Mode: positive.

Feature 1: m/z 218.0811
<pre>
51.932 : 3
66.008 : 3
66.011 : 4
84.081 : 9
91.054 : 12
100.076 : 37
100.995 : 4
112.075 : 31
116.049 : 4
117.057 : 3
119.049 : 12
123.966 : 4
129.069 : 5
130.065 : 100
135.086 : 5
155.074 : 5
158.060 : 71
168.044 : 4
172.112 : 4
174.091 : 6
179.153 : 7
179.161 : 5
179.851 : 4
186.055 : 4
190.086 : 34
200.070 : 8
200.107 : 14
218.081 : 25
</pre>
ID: Composition C12H12NO3+; not identified further. Likely class: Indoles and derivatives. RT 9.3 min.
Fragment ions: 91.054 = C7H7+ (loss of C5H5NO3) | 119.049 = C8H7O+ (loss of C4H5NO2) | 129.069 = C10H9+ (loss of C2H3NO3) | 130.065 = C9H8N+ (loss of C3H4O3) | 158.060 = C10H8NO+ (loss of C2H4O2) | 168.044 = C11H6NO+ (loss of CH6O2) | 174.091 = C11H12NO+ (loss of CO2) | 186.055 = C11H8NO2+ (loss of CH4O) | 190.086 = C11H12NO2+ (loss of CO) | 200.070 = C12H10NO2+ (loss of H2O) | 218.081 = C12H12NO3+ (precursor)

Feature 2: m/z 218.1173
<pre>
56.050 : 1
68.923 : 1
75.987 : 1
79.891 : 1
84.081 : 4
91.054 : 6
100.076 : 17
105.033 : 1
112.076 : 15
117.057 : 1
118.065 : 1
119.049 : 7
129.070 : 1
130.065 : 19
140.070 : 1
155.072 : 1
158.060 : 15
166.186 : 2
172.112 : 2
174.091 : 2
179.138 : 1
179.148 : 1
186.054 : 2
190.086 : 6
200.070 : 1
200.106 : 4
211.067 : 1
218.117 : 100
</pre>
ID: Likely formula C13H15NO2 ([M+H]+, ion C13H16NO2+). RT 9.3 min.
Ranked candidates for C13H15NO2 [M+H]+: 1-phenacylpiperidin-2-one, O=C(CN1CCCCC1=O)c1ccccc1 44% | something else 56%
Fragment ions: 56.050 = C3H6N+ (loss of C10H10O2) | 84.081 = C5H10N+ (loss of C8H6O2) | 91.054 = C7H7+ (loss of C6H9NO2) | 100.076 = C5H10NO+ (loss of C8H6O) | 105.033 = C7H5O+ (loss of C6H11NO) | 112.076 = C6H10NO+ (loss of C7H6O) | 118.065 = C8H8N+ (loss of C5H8O2) | 119.049 = C8H7O+ (loss of C5H9NO) | 129.070 = C10H9+ (loss of C3H7NO2) | 130.065 = C9H8N+ (loss of C4H8O2) | 140.070 = C7H10NO2+ (loss of C6H6) | 158.060 = C10H8NO+ (loss of C3H8O) | 172.112 = C12H14N+ (loss of CH2O2) | 174.091 = C11H12NO+ (loss of C2H4O) | 190.086 = C11H12NO2+ (loss of C2H4) | 200.106 = C13H14NO+ (loss of H2O) | 218.117 = C13H16NO2+ (precursor)

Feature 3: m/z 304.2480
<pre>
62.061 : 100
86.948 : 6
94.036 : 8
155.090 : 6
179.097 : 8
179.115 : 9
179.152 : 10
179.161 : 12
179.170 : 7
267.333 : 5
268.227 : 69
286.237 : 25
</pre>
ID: Composition C16H34NO4+; not identified further. RT 9.3 min.
Ranked candidates for C16H33NO4 [M+H]+: CCCCCCCCCCC(O)C1NC(CO)C(O)C1O 6% | 2-decyl-2-(hydroxymethyl)piperidine-3,4,5-triol, CCCCCCCCCCC1(CO)NCC(O)C(O)C1O 6% | something else 88%
Fragment ions: 62.061 = C2H8NO+ | 268.227 = C16H30NO2+ (loss of 2 H2O) | 286.237 = C16H32NO3+ (loss of H2O)

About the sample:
Study design: Untargeted comparative metabolomics of C. elegans wild type and hacl-1 alpha-oxidation mutants, including citronellic acid supplementation and cyclopropane-lipid-deficient bacterial diet. These runs are pooled samples used for MS/MS acquisition.
This injection: method: positive ionization, MS/MS, C18 HPLC-HRMS; run type: pooled QC
Project: Comparative metabolomics with Metaboseek reveals functions of peroxisomal alpha-oxidation in C. elegans
Accession: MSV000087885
